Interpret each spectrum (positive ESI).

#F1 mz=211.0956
91.0559	4
103.0542	6 = C8H7+
105.0700	9 = C8H9+
120.0545	4
121.0641	15 = C8H9O+ (C3H6O3 lost)
135.0794	7 = C9H11O+ (C2H4O3 lost)
150.0667	8
151.0748	100 = C9H11O2+ (C2H4O2 lost)
152.0786	10
165.0900	34 = C10H13O2+ (CH2O2 lost)
Result: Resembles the [M+H]+ spectrum of 46-dimethylcurvulinic acid (CC(=O)c1c(O)c(C)c(O)c(C)c1CC(=O)O, m/z 239.0914); the precursor differs by -CO. Likely C11H14O4, observed as [M+H]+. The scaffold is a hypothesis. Eluted at 283 s.

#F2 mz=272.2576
86.0598	11 = C4H8NO+
88.0739	5
100.0765	17
104.0717	3
106.0856	5 = C4H12NO2+
254.2472	100 = C16H32NO+ (H2O lost)
255.2506	12
256.2630	7
272.2564	16 = C16H34NO2+ precursor
Result: Likely formula C16H33NO2 ([M+H]+, ion C16H34NO2+). Confidence 0.80. Eluted at 356 s.
Chance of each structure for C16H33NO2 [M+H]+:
- CCCCCCCCCCCCN1CCOC(O)C1 (in silico), p=0.11
- something else, p=0.89

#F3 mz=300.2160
82.0637	3
100.0747	21 = C5H10NO+
128.0700	100 = C6H10NO2+
129.0728	5
142.0854	56 = C7H12NO2+
143.0883	8
188.0906	26 = C8H14NO4+
254.2108	8 = C15H28NO2+ (CH2O2 lost)
300.2204	4
Result: Likely formula C16H29NO4 ([M+H]+, ion C16H30NO4+). Likely class: Carboxylic acids and derivatives. Confidence 0.99. Eluted at 305 s.
Chance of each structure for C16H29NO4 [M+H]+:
- 4-(2-ethylhexoxy)-4-oxo-2-pyrrolidin-1-ylbutanoic acid, CCCCC(CC)COC(=O)CC(C(=O)O)N1CCCC1, p=0.22
- CCCCC(CC)COC(=O)CCN1CCCC1C(=O)O (in silico), p=0.08
- something else, p=0.70

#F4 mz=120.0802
77.0381	36 = C6H5+ (C2H5N lost)
91.0535	40 = C7H7+ (CH3N lost)
92.0577	7
95.0497	8
102.0457	9
103.0537	100 = C8H7+ (NH3 lost)
104.0566	16
105.0445	14
118.0653	12
120.0798	17 = C8H10N+ precursor
Result: The ion is C8H10N+. Confidence 1.00. Eluted at 33 s.

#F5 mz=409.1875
144.0809	7 = C10H10N+
146.0607	26
147.0627	4
159.0895	2
170.0577	5
188.0705	100 = C11H10NO2+
189.0732	11
190.0761	3
205.0971	18 = C11H13N2O2+
339.2186	2
Result: The ion is C22H25N4O4+. Likely class: Indoles and derivatives. Confidence 0.99. Eluted at 72 s.
Chance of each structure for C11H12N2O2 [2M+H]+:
- Tryptophan, NC(Cc1c[nH]c2ccccc12)C(=O)O, p=0.30
- something else, p=0.70

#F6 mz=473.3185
184.8860	2
249.0678	30
250.0707	4
305.1306	80 = C17H22O3P+
306.1351	9
361.1932	100 = C21H30O3P+
362.1960	30
363.2009	5
417.2551	25 = C25H38O3P+ (C4H8 lost)
418.2581	4
Result: Likely formula C29H45O3P ([M+H]+, ion C29H46O3P+). Likely class: Benzene and substituted derivatives. Confidence 0.94. Eluted at 588 s.
Chance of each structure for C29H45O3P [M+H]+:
- CC(C)(C)c1ccc(OP(C)(=O)Oc2ccc(C(C)(C)C)cc2C(C)(C)C)c(C(C)(C)C)c1, p=0.25
- bis(2,4-ditert-butylphenyl) methyl phosphite, COP(Oc1ccc(C(C)(C)C)cc1C(C)(C)C)Oc1ccc(C(C)(C)C)cc1C(C)(C)C, p=0.14
- Cc1cc(C(C)(C)C)c(OP(O)Oc2ccc(C(C)(C)C)cc2C(C)(C)C)c(C(C)(C)C)c1, p=0.11
- something else, p=0.50

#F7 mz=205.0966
115.0538	18 = C9H7+ (C2H6N2O2 lost)
118.0646	100 = C8H8N+ (C3H5NO2 lost)
130.0648	16 = C9H8N+ indolylmethyl (quinolinium)
132.0803	25 = C9H10N+ (C2H3NO2 lost)
142.0645	22 = C10H8N+ (CH5NO2 lost)
143.0723	40 = C10H9N+•
144.0798	40 = C10H10N+ (CH3NO2 lost)
146.0594	88 = C9H8NO+ (C2H5NO lost)
170.0593	16 = C11H8NO+ (H2O + NH3 lost)
188.0697	13 = C11H10NO2+ (NH3 lost)
Result: C11H12N2O2, seen as [M+H]+. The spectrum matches Tryptophan, NC(Cc1c[nH]c2ccccc12)C(=O)O (MSI level 2). (Organoheterocyclic compounds / Indoles and derivatives). Eluted at 68 s.

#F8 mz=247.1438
117.0691	6 = C9H9+
118.0645	51 = C8H8N+
119.0684	5
142.0644	9 = C10H8N+
143.0727	15 = C10H9N+•
144.0795	33 = C10H10N+
146.0591	100 = C9H8NO+
147.0619	11
170.0595	17 = C11H8NO+ (C3H11NO lost)
188.0700	35 = C11H10NO2+ (C3H9N lost)
Result: The ion is C14H19N2O2+. Likely class: Carboxylic acids and derivatives. Confidence 1.00. Eluted at 110 s.

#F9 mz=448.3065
145.1006	45 = C11H13+
149.1322	17 = C11H17+
199.1474	17 = C15H19+
215.1781	16 = C16H23+
309.2574	100 = C23H33+
310.2602	25
337.2530	27 = C24H33O+
355.2641	53
356.2648	14
448.3048	20 = C26H42NO5+ precursor
Result: The ion is C26H42NO5+. Likely class: Steroids and steroid derivatives. Confidence 1.00. Eluted at 338 s.

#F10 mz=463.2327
113.0227	10 = C5H5O3+
141.0177	49 = C6H5O4+
149.0587	11 = C9H9O2+
165.0898	13 = C10H13O2+
191.1058	100 = C12H15O2+
192.1104	13
205.1217	56 = C13H17O2+
217.1223	40 = C14H17O2+
245.1519	14 = C16H21O2+
287.1997	30 = C19H27O2+
Result: The ion is C25H35O8+. Confidence 0.98. Eluted at 360 s.

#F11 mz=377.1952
107.0491	9 = C7H7O+
135.0800	100 = C9H11O+
136.0835	11
161.0961	2 = C11H13O+
209.1170	47 = C12H17O3+
210.1184	8
Result: Level 2: Bisphenol A bis(2,3-dihydroxypropyl) ether | C21H28O6 | [M+H]+ | CC(C)(c1ccc(OCC(O)CO)cc1)c1ccc(OCC(O)CO)cc1. Class: Benzenoids > Benzene and substituted derivatives. Eluted at 291 s.

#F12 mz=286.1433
115.0535	21 = C9H7+
135.0438	30 = C8H7O2+
143.0483	27 = C10H7O+
151.0993	5
159.0431	5 = C10H7O2+
171.0434	22 = C11H7O2+
173.0596	8 = C11H9O2+
201.0540	100 = C12H9O3+ (C5H11N lost)
202.0564	12
286.1416	13 = C17H20NO3+ precursor
Result: [M+H]+, C17H19NO3, O=C(C=CC=Cc1ccc2c(c1)OCO2)N1CCCCC1, Piperine [level 2]. Belongs to Alkaloids and derivatives. Eluted at 367 s.

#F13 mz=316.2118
81.0695	9 = C6H9+
84.0803	7 = C5H10N+
95.0863	3
102.0907	100 = C5H12NO+
103.0936	5
115.0389	9 = C5H7O3+
123.1161	36 = C9H15+
124.1188	3
128.1067	11 = C7H14NO+
316.2105	16 = C16H30NO5+ precursor
Result: Likely formula C16H29NO5 ([M+H]+, ion C16H30NO5+). Likely class: Fatty Acyls. Confidence 0.92. Eluted at 184 s.
Chance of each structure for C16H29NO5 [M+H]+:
- COC(=O)CCC(=O)OCCN1C(C)(C)CC(O)CC1(C)C, p=0.11
- CC1(C)CC(OC(=O)CCCC(=O)O)CC(C)(C)N1CCO (in silico), p=0.03
- COC(=O)CCC(=O)OC1CC(C)(C)N(CCO)C(C)(C)C1 (in silico), p=0.03
- something else, p=0.83

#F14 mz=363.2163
109.0647	26 = C7H9O+
121.0640	100 = C8H9O+
123.0806	27 = C8H11O+
147.1164	30 = C11H15+
163.1112	29 = C11H15O+
169.0996	21 = C13H13+
267.1733	21 = C19H23O+ (C2H8O4 lost)
269.1894	36 = C19H25O+ (C2H6O4 lost)
327.1951	21 = C21H27O3+ (2 H2O lost)
363.2169	22 = C21H31O5+ precursor
Result: [M+H]+ of C21H30O5. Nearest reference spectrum Hydrocortisone, CC12CCC(=O)C=C1CCC1C2C(O)CC2(C)C1CCC2(O)C(=O)CO; the fit is partial, so an isomer is as likely. Class: Lipids and lipid-like molecules / Steroids and steroid derivatives. Eluted at 282 s.

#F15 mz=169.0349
69.0089	12 = C2HN2O+
70.0392	17
96.0190	62 = C3H2N3O+ (C2H3NO2 lost)
98.0343	18 = C3H4N3O+ (C2HNO2 lost)
124.0135	21 = C4H2N3O2+ (CH3NO lost)
126.0290	59 = C4H4N3O2+ (HNCO lost)
141.0399	100 = C4H5N4O2+ (CO lost)
151.0235	14 = C5H3N4O2+ (H2O lost)
152.0078	79
169.0343	71 = C5H5N4O3+ precursor
Result: C5H4N4O3, seen as [M+H]+. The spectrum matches Uric acid, O=c1[nH]c(=O)c2[nH]c(=O)[nH]c2[nH]1 (MSI level 2). Compound class: Organoheterocyclic compounds > Imidazopyrimidines. Eluted at 20 s.

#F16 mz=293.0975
74.0601	4 = C3H8NO+
86.0599	13 = C4H8NO+
88.0392	6 = C3H6NO2+
102.0544	6 = C4H8NO2+
104.0701	2 = C4H10NO2+
114.0544	22 = C5H8NO2+
132.0649	100 = C5H10NO3+
133.0682	6
160.0597	48 = C6H10NO4+
161.0628	2
Result: [M+H]+, C10H16N2O8, O=C(O)CN(CCN(CC(=O)O)CC(=O)O)CC(=O)O, EDTA [level 2]. (Organic acids and derivatives / Carboxylic acids and derivatives). Eluted at 18 s.

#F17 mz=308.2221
122.0594	7 = C7H8NO+
123.0656	5
136.0753	9 = C8H10NO+
179.1292	11 = C11H17NO+•
192.1382	4 = C12H18NO+
206.1543	3
262.2157	13 = C17H28NO+ (CH2O2 lost)
290.2113	75 = C18H28NO2+ (H2O lost)
291.2137	11
308.2219	100 = C18H30NO3+ precursor
Result: Likely formula C18H29NO3 ([M+H]+, ion C18H30NO3+). Likely class: Pyridines and derivatives. Confidence 0.99. Eluted at 287 s.

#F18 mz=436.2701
210.1834	6 = C13H24NO+
262.2157	5 = C17H28NO+
272.2008	6 = C18H26NO+
274.2159	14 = C18H28NO+
290.2113	100 = C18H28NO2+
291.2140	19
292.2235	11
418.2530	16
419.2574	4
436.2706	81 = C24H38NO6+ precursor
Result: The ion is C24H38NO6+. Confidence 0.99. Eluted at 293 s.

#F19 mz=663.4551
383.1434	6
439.2062	28
440.2099	9
495.2669	100 = C30H40O4P+
496.2725	36
551.3295	71 = C34H48O4P+
552.3315	26
607.3921	35 = C38H56O4P+ (C4H8 lost)
608.3996	20 = C38H57O4P+•
663.4567	21 = C42H64O4P+ precursor
Result: [M+H]+ of Tris(2,4-di-tert-butylphenyl)phosphate (C42H63O4P); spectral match. CC(C)(C)c1ccc(OP(=O)(Oc2ccc(C(C)(C)C)cc2C(C)(C)C)Oc2ccc(C(C)(C)C)cc2C(C)(C)C)c(C(C)(C)C)c1. Compound class: Organic acids and derivatives > Organic phosphoric acids and derivatives. Eluted at 713 s.

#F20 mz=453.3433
100.1106	30
182.1534	22 = C11H20NO+
209.1652	44 = C12H21N2O+
210.1491	52 = C12H20NO2+
226.1912	18 = C12H24N3O+
227.1736	13 = C12H23N2O2+
326.2794	21 = C18H36N3O2+
435.3344	46
436.3354	15
453.3432	100 = C24H45N4O4+ precursor
Result: The ion is C24H45N4O4+. Likely class: Lactams. Confidence 1.00. Eluted at 237 s.

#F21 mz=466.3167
158.0809	31 = C7H12NO3+
209.1322	33 = C16H17+
213.1632	30 = C16H21+
227.1435	34 = C16H19O+
227.1764	22
319.2424	39 = C24H31+
337.2524	81 = C24H33O+
338.2553	23
412.2838	100 = C26H38NO3+ (3 H2O lost)
413.2885	28
Result: Level 3: C26H43NO6 | [M+H]+ | glycocholic acid or isomer | C1C(O)CCC2(C)C1CC(O)C1C2CC(O)C2(C)C(C(C)CCC(=O)NCC(=O)O)CCC12. Compound class: Lipids and lipid-like molecules > Steroids and steroid derivatives. Eluted at 320 s.

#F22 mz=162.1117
58.0671	7
85.0284	53 = C4H5O2+ (C3H11NO lost)
88.0763	24 = C4H10NO+ (C3H6O2 lost)
100.0757	6 = C5H10NO+ (C2H6O2 lost)
102.0914	100 = C5H12NO+ (C2H4O2 lost)
103.0391	72 = C4H7O3+ (C3H9N lost)
104.0414	11
114.0917	6 = C6H12NO+ (CH4O2 lost)
160.0974	48
162.1129	86 = C7H16NO3+ precursor
Result: The ion is C7H16NO3+. Confidence 1.00. Eluted at 16 s.

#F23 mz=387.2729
109.0996	4
135.0016	4
178.1195	17 = C9H17NNaO+
196.1292	5 = C9H19NNaO2+
203.1146	4 = C10H16N2NaO+
205.1310	100 = C10H18N2NaO+
206.1326	10
Result: The ion is C20H36N4NaO2+. Confidence 0.98. Eluted at 258 s.

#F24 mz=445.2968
109.0997	22 = C8H13+
135.1164	19 = C10H15+
147.1161	18 = C11H15+
157.1006	36 = C12H13+
159.1173	27
197.1303	19
253.1947	91 = C19H25+
271.2046	100 = C19H27O+
272.2086	28
443.2033	21
Result: Likely formula C27H40O5 ([M+H]+, ion C27H41O5+). Likely class: Steroids and steroid derivatives. Confidence 0.95. Eluted at 434 s.

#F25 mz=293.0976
74.0606	3 = C3H8NO+
84.9581	2
86.0598	9 = C4H8NO+
88.0396	6 = C3H6NO2+
102.0537	5 = C4H8NO2+
114.0541	20 = C5H8NO2+
132.0649	100 = C5H10NO3+
133.0680	8
160.0599	48 = C6H10NO4+
Result: EDTA, C10H16N2O8, [M+H]+, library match (level 2). SMILES O=C(O)CN(CCN(CC(=O)O)CC(=O)O)CC(=O)O. (Organic acids and derivatives / Carboxylic acids and derivatives). Eluted at 51 s.

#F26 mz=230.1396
84.9610	10
107.0594	22 = C6H7N2+
118.9689	6
124.0869	43 = C6H10N3+
130.9587	5
148.0865	26 = C8H10N3+ (C4H6N2 lost)
149.0812	19 = C7H9N4+ (C5H7N lost)
172.0873	4
189.1104	7
230.1395	100 = C12H16N5+ precursor
Result: The ion is C12H16N5+. Likely class: Diazines. Confidence 1.00. Eluted at 797 s.

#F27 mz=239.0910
119.0849	9 = C9H11+
133.0647	14 = C9H9O+
147.0437	12 = C9H7O2+ (C3H8O3 lost)
147.0802	16 = C10H11O+ (C2H4O4 lost)
165.0536	52 = C9H9O3+ (C3H6O2 lost)
175.0747	18 = C11H11O2+ (CH2O2 + H2O lost)
178.0612	10
179.0693	76 = C10H11O3+ (C2H4O2 lost)
193.0853	100 = C11H13O3+ (CH2O2 lost)
194.0896	10
Result: Likely formula C12H14O5 ([M+H]+, ion C12H15O5+). Confidence 0.78. Eluted at 235 s.
Chance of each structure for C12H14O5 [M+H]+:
- 3-carboxy-4-methyl-5-propylene-2-furanpropanoic acid, CC=Cc1oc(CCC(=O)O)c(C(=O)O)c1C, p=0.35
- 3,4-dimethyl-5-carboxyethyl-2-furanacrylic acid, Cc1c(C=CC(=O)O)oc(CCC(=O)O)c1C, p=0.05
- something else, p=0.60

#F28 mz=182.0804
91.0539	100 = C7H7+ benzyl/tropylium
92.0574	6
95.0487	38 = C6H7O+ (C3H5NO2 lost)
107.0486	18 = C7H7O+ hydroxybenzyl
118.0646	5 = C8H8N+ (CH2O2 + H2O lost)
119.0486	60 = C8H7O+ (CH5NO2 lost)
123.0435	46 = C7H7O2+ (C2H5NO lost)
136.0749	63 = C8H10NO+ tyrosine immonium
137.0785	5
147.0427	7 = C9H7O2+ (H2O + NH3 lost)
Result: Level 2: Tyrosine | C9H11NO3 | [M+H]+ | c1cc(CC(N)C(=O)O)ccc1O. Class: Organic acids and derivatives / Carboxylic acids and derivatives. Eluted at 20 s.

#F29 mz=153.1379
96.0802	11 = C6H10N+ (C3H7N lost)
97.0750	2 = C5H9N2+ (C4H8 lost)
98.0845	7
108.0804	1 = C7H10N+ (C2H7N lost)
109.0751	2 = C6H9N2+ (C3H8 lost)
110.0989	1
111.0910	8 = C6H11N2+ (C3H6 lost)
125.1075	9 = C7H13N2+ (C2H4 lost)
136.0943	1
153.1385	100 = C9H17N2+ precursor
Result: The ion is C9H17N2+. Likely class: Azepanes. Confidence 1.00. Eluted at 791 s.

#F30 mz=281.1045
117.0561	7
143.0711	9
152.0252	12 = C8H7ClN+
176.0265	5 = C10H7ClN+
178.0397	5
180.0204	100 = C9H7ClNO+
181.0245	8
182.0178	27
222.0317	17 = C11H9ClNO2+ (C3H9N lost)
224.0277	4
Result: The ion is C14H18ClN2O2+. Likely class: Carboxylic acids and derivatives. Confidence 0.94. Eluted at 218 s.

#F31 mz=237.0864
94.0650	11 = C6H8N+
99.0069	7 = C4H3O3+
118.0647	45 = C8H8N+
120.0434	14 = C7H6NO+
132.0449	18
136.0758	34 = C8H10NO+
146.0592	100 = C9H8NO+ (C2H5NO3 lost)
148.0372	7
174.0539	24 = C10H8NO2+ (CH5NO2 lost)
192.0649	8 = C10H10NO3+ (CH3NO lost)
Result: C11H12N2O4, [M+H]+: Formylkynurenine or an isomer (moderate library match). C(=O)(CC(N)C(=O)O)c1ccccc1NC=O. (Organic oxygen compounds > Organooxygen compounds). Eluted at 38 s.

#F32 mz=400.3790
95.0852	3
311.2946	100 = C20H39O2+ (C4H11NO lost)
312.2976	17
313.3062	4
400.3748	8 = C24H50NO3+ precursor
Result: The ion is C24H50NO3+. Confidence 0.99. Eluted at 501 s.
Chance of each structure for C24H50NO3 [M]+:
- 2-hydroxyethyl-dimethyl-(2-octadecanoyloxyethyl)azanium, CCCCCCCCCCCCCCCCCC(=O)OCC[N+](C)(C)CCO, p=0.46
- something else, p=0.54

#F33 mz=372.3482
138.9045	2
283.2239	2
283.2626	100 = C18H35O2+ (C4H11NO lost)
284.2666	27
372.3441	11 = C22H46NO3+ precursor
Result: The ion is C22H46NO3+. Confidence 0.91. Eluted at 454 s.

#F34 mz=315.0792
132.0649	2
137.1040	1
154.0104	3 = C4H5NNaO4+
156.0252	1 = C4H7NNaO4+
160.0591	1
182.0417	24 = C6H9NNaO4+
239.0630	4 = C8H12N2NaO5+ (C2H4O3 lost)
257.0736	16 = C8H14N2NaO6+ (C2H2O2 lost)
258.0763	1
315.0789	100 = C10H16N2NaO8+ precursor
Result: Neutral formula C10H16N2O8 ([M+Na]+); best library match EDTA, SMILES O=C(O)CN(CCN(CC(=O)O)CC(=O)O)CC(=O)O. (Organic acids and derivatives > Carboxylic acids and derivatives). Eluted at 17 s.

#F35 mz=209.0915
91.0536	18 = C7H7+
94.0647	23 = C6H8N+
118.0641	51 = C8H8N+ (C2H5NO3 lost)
120.0437	33 = C7H6NO+ (C3H7NO2 lost)
128.0481	10 = C9H6N+ (CH7NO3 lost)
132.0436	25 = C8H6NO+ (C2H7NO2 lost)
136.0762	13
146.0592	100 = C9H8NO+ (CH5NO2 lost)
147.0625	8
174.0537	14 = C10H8NO2+ (H2O + NH3 lost)
Result: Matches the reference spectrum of Kynurenine. Formula C10H12N2O3, ion [M+H]+, structure Nc1ccccc1C(=O)CC(N)C(=O)O. Belongs to Organic oxygen compounds / Organooxygen compounds. Eluted at 34 s.

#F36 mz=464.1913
112.0759	2
137.0591	13 = C8H9O2+
161.0585	2
171.0450	2
175.0739	4
203.0697	87 = C12H11O3+
204.0736	9
288.1593	100 = C17H22NO3+
289.1625	19
290.1693	4
Result: Likely formula C23H29NO9 ([M+H]+, ion C23H30NO9+). Likely class: Organooxygen compounds. Confidence 0.98. Eluted at 275 s.
Chance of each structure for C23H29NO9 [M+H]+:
- COc1cc(C=CC=CC(=O)N2CCCCC2)ccc1OC1OC(C(=O)O)C(O)C(O)C1O (in silico), p=0.21
- COc1ccc(C=CC=CC(=O)N2CCCCC2)cc1OC1OC(C(=O)O)C(O)C(O)C1O (in silico), p=0.03
- something else, p=0.76

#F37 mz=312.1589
131.0490	16 = C9H7O+
141.0692	70 = C11H9+
142.0724	7
149.0589	8 = C9H9O2+
161.0594	7 = C10H9O2+
169.0647	100 = C12H9O+
170.0677	12
197.0590	34 = C13H9O2+
199.0751	24 = C13H11O2+
227.0705	48 = C14H11O3+ (C5H11N lost)
Result: The ion is C19H22NO3+. Likely class: Benzodioxoles. Confidence 1.00. Eluted at 395 s.

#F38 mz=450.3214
147.1167	21 = C11H15+
149.1322	19 = C11H17+
158.0811	36 = C7H12NO3+
161.1320	28 = C12H17+
201.1628	39 = C15H21+
215.1783	30 = C16H23+
321.2573	46 = C24H33+
339.2677	74 = C24H35O+
414.3010	100 = C26H40NO3+ (2 H2O lost)
415.3023	33
Result: Tentative: Glycoursodeoxycholic acid (C26H43NO5, [M+H]+), CC(CCC(=O)NCC(=O)O)C1CCC2C3C(O)CC4CC(O)CCC4(C)C3CCC12C, or a close isomer. Could also be glycodeoxycholic acid (CC(CCC(=O)NCC(=O)O)C1CCC2C3CCC4CC(O)CCC4(C)C3CC(O)C12C). (Lipids and lipid-like molecules > Steroids and steroid derivatives). Eluted at 352 s.

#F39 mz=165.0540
65.0394	6
77.0390	23 = C6H5+ (C3H4O3 lost)
84.9609	8
91.0543	42 = C7H7+ (C2H2O3 lost)
95.0494	100 = C6H7O+ (C3H2O2 lost)
96.0534	11
103.0530	5 = C8H7+ (CH2O3 lost)
105.0430	8
119.0487	28 = C8H7O+ (CH2O2 lost)
123.0433	37 = C7H7O2+ (C2H2O lost)
Result: The ion is C9H9O3+. Confidence 1.00. Eluted at 21 s.

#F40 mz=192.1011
106.0645	6 = C7H8N+ (C4H6O2 lost)
107.0486	10 = C7H7O+ (C4H7NO lost)
107.0718	7 = C7H9N+•
108.0802	16 = C7H10N+ (C4H4O2 lost)
134.0596	27 = C8H8NO+ (C3H6O lost)
135.0465	6
149.0823	19 = C9H11NO+•
150.0903	55 = C9H12NO+ (C2H2O lost)
181.0730	15
192.1009	100 = C11H14NO2+ precursor
Result: The ion is C11H14NO2+. Likely class: Pyridines and derivatives. Confidence 1.00. Eluted at 187 s.

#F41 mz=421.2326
146.9808	60 = C2H5NaO4P+
147.9839	4
203.0440	9 = C6H13NaO4P+
221.0535	35 = C6H15NaO5P+
222.0536	3
321.1440	65 = C12H27NaO6P+
322.1480	9
323.1530	3
419.1824	47
421.2316	100 = C18H39NaO7P+ precursor
Result: The ion is C18H39NaO7P+. Likely class: Organic phosphoric acids and derivatives. Confidence 1.00. Eluted at 442 s.

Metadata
Sample origin: Homo sapiens
Instrument: maXis
Preparation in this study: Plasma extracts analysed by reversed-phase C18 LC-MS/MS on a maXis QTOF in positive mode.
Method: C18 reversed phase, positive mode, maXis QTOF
Material: blood plasma
Data set: ONR - Human-Plasma - QTOF
Tags: human, plasma
Accession: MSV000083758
